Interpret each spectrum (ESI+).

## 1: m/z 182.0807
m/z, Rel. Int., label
91.0248, 5, 
91.0532, 100, C7H7+ (C2H5NO3 lost)
92.0585, 7, 
95.0481, 45, C6H7O+ (C3H5NO2 lost)
98.9730, 5, 
107.0485, 35, C7H7O+ (C2H5NO2 lost)
109.0648, 6, 
118.0666, 8, 
119.0492, 89, C8H7O+ (CH5NO2 lost)
123.0435, 65, C7H7O2+ (C2H5NO lost)
124.0442, 4, 
136.0747, 93, C8H10NO+ (CH2O2 lost)
137.0774, 10, 
138.0710, 5, 
147.0437, 10, 
What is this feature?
Level 2: Tyrosine | C9H11NO3 | [M+H]+ | NC(Cc1ccc(O)cc1)C(=O)O Ambiguous: 3-Hydroxyphenylalanine (NC(Cc1cccc(O)c1)C(=O)O) fits too. (Organic acids and derivatives / Carboxylic acids and derivatives). tR 0.4 min.

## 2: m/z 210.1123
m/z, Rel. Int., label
103.0535, 100, C8H7+
104.0582, 7, 
131.0485, 91, C9H7O+ (C2H9NO2 lost)
132.0533, 8, 
149.0587, 25, C9H9O2+ (C2H7NO lost)
What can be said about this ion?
Ion formula C11H16NO3+; adduct and structure open. Confidence 0.99. tR 0.4 min.
Structure candidates for C11H12O3 [M+NH4]+, most likely first: 1-hydroxyethyl (E)-3-phenylprop-2-enoate, CC(O)OC(=O)C=Cc1ccccc1: 0.12; other: 0.88

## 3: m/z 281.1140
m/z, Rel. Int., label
103.0536, 33, C8H7+
104.0562, 6, 
116.0345, 5, C4H6NO3+
131.0484, 100, C9H7O+
132.0522, 10, 
133.0597, 24, C4H9N2O3+
149.0587, 53, C9H9O2+
What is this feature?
C13H17N2O5+; most likely C13H16N2O5 as [M+H]+. No structure assigned. Confidence 0.91. tR 0.5 min.
Structure candidates for C13H16N2O5 [M+H]+, most likely first: NC(=O)CC(NCC=Cc1ccc(O)c(O)c1)C(=O)O (in silico): 0.18; other: 0.82

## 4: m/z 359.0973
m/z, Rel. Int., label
117.0336, 4, C8H5O+
135.0438, 15, C8H7O2+
145.0285, 14, C9H5O2+
163.0385, 100, C9H7O3+
164.0418, 10, 
What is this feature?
C15H19O10+; most likely C15H18O10 as [M+H]+. No structure assigned. Confidence 0.98. tR 0.6 min.
Structure candidates for C15H18O10 [M+H]+, most likely first: O=C(C=Cc1ccc(O)c(O)c1)OC(C(=O)O)C(O)C(O)C(O)CO (in silico): 0.11; O=C(C=Cc1ccc(O)c(O)c1)OC(=O)C(O)C(O)C(O)C(O)CO: 0.09; O=C(C=Cc1ccc(O)c(O)c1)OCC(O)C(O)C(O)C(O)C(=O)O (in silico): 0.06; O=C(C=Cc1ccc(O)c(O)c1)OOCC1OC(O)C(O)C(O)C1O: 0.03; other: 0.71

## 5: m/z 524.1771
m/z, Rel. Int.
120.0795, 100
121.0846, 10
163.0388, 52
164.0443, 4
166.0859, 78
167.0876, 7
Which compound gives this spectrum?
Unassigned. tR 0.6 min.

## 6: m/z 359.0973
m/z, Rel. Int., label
117.0339, 4, C8H5O+
135.0439, 16, C8H7O2+
145.0278, 12, C9H5O2+
163.0387, 100, C9H7O3+
164.0425, 7, 
Which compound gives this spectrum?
C15H19O10+; most likely C15H18O10 as [M+H]+. No structure assigned. Confidence 0.98. tR 0.6 min.
Structure candidates for C15H18O10 [M+H]+, most likely first: O=C(C=Cc1ccc(O)c(O)c1)OC(C(=O)O)C(O)C(O)C(O)CO (in silico): 0.11; O=C(C=Cc1ccc(O)c(O)c1)OC(=O)C(O)C(O)C(O)C(O)CO: 0.09; O=C(C=Cc1ccc(O)c(O)c1)OCC(O)C(O)C(O)C(O)C(=O)O (in silico): 0.06; O=C(C=Cc1ccc(O)c(O)c1)OOCC1OC(O)C(O)C(O)C1O: 0.03; other: 0.71

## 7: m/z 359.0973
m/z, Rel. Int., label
135.0431, 17, C8H7O2+
145.0274, 15, C9H5O2+
163.0385, 100, C9H7O3+
164.0410, 10, 
Which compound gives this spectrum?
C15H19O10+; most likely C15H18O10 as [M+H]+. No structure assigned. Confidence 0.98. tR 0.6 min.
Structure candidates for C15H18O10 [M+H]+, most likely first: O=C(C=Cc1ccc(O)c(O)c1)OC(C(=O)O)C(O)C(O)C(O)CO (in silico): 0.11; O=C(C=Cc1ccc(O)c(O)c1)OC(=O)C(O)C(O)C(O)C(O)CO: 0.09; O=C(C=Cc1ccc(O)c(O)c1)OCC(O)C(O)C(O)C(O)C(=O)O (in silico): 0.06; O=C(C=Cc1ccc(O)c(O)c1)OOCC1OC(O)C(O)C(O)C1O: 0.03; other: 0.71

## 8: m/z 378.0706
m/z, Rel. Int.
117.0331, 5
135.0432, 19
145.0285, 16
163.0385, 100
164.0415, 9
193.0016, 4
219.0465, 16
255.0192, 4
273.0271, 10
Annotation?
Unassigned. tR 0.7 min.

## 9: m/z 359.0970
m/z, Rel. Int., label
135.0433, 15, C8H7O2+
145.0279, 12, C9H5O2+
163.0385, 100, C9H7O3+
164.0421, 8, 
Annotation?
C15H19O10+; most likely C15H18O10 as [M+H]+. No structure assigned. Confidence 0.98. tR 0.7 min.
Structure candidates for C15H18O10 [M+H]+, most likely first: O=C(C=Cc1ccc(O)c(O)c1)OC(C(=O)O)C(O)C(O)C(O)CO (in silico): 0.11; O=C(C=Cc1ccc(O)c(O)c1)OC(=O)C(O)C(O)C(O)C(O)CO: 0.09; O=C(C=Cc1ccc(O)c(O)c1)OCC(O)C(O)C(O)C(O)C(=O)O (in silico): 0.06; O=C(C=Cc1ccc(O)c(O)c1)OOCC1OC(O)C(O)C(O)C1O: 0.03; other: 0.71

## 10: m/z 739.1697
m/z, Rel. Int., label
163.0380, 25, C9H7O3+
185.0192, 4, 
219.0472, 38, C6H12NaO7+
381.0795, 100, 
382.0836, 23, 
383.0805, 6, 
What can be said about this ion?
C30H36NaO20+; most likely C15H18O10 as [2M+Na]+. No structure assigned. Another ion of the same compound would help confirm this. Confidence 0.90. tR 0.8 min.

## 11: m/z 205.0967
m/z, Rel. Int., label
91.0527, 8, 
115.0535, 20, C9H7+ (C2H6N2O2 lost)
117.0586, 16, 
118.0648, 100, C8H8N+ (*c1c[nH]c2ccccc12)
119.0675, 6, 
130.0648, 24, C9H8N+ indolylmethyl (quinolinium)
132.0806, 29, C9H10N+ (*Cc1c[nH]c2ccccc12)
142.0642, 28, C10H8N+ (CH5NO2 lost)
143.0718, 55, C10H9N+•
144.0794, 45, C10H10N+ (CH3NO2 lost)
145.0847, 5, 
146.0593, 99, C9H8NO+ (C2H5NO lost)
147.0624, 10, 
159.0914, 16, C10H11N2+ tryptophan immonium
170.0595, 20, C11H8NO+ (H2O + NH3 lost)
188.0695, 12, C11H10NO2+ (NH3 lost)
Identity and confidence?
C11H12N2O2, seen as [M+H]+. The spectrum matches Tryptophan, c1[nH]c2ccccc2c1CC(N)C(=O)O (MSI level 2). Compound class: Organoheterocyclic compounds / Indoles and derivatives. tR 1.0 min.

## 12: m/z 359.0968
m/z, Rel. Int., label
117.0323, 5, C8H5O+
135.0423, 18, 
145.0275, 18, C9H5O2+
163.0382, 100, C9H7O3+
164.0393, 8, 
Best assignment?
C15H19O10+; most likely C15H18O10 as [M+H]+. No structure assigned. Confidence 0.98. tR 1.8 min.
Structure candidates for C15H18O10 [M+H]+, most likely first: O=C(C=Cc1ccc(O)c(O)c1)OC(C(=O)O)C(O)C(O)C(O)CO (in silico): 0.11; O=C(C=Cc1ccc(O)c(O)c1)OC(=O)C(O)C(O)C(O)C(O)CO: 0.09; O=C(C=Cc1ccc(O)c(O)c1)OCC(O)C(O)C(O)C(O)C(=O)O (in silico): 0.06; O=C(C=Cc1ccc(O)c(O)c1)OOCC1OC(O)C(O)C(O)C1O: 0.03; other: 0.71

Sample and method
Source given for the study: food metagenome
Instrument: maXis
Preparation in this study: Ethanol extraction of food; C18 reversed-phase UHPLC, Bruker maXis Impact QTOF, positive polarity LC-MS/MS.
Study design: Untargeted LC-MS/MS metabolomics of commercial candy and confectionery products from the Global FoodOmics project. Each food item is extracted with ethanol and compared across product types; blanks and a standard mix are included.
Material: Betel_nut_leaf
Method: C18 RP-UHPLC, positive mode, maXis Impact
Extract: ethanol
Project: GFOP - Food - Plate23 candy complex
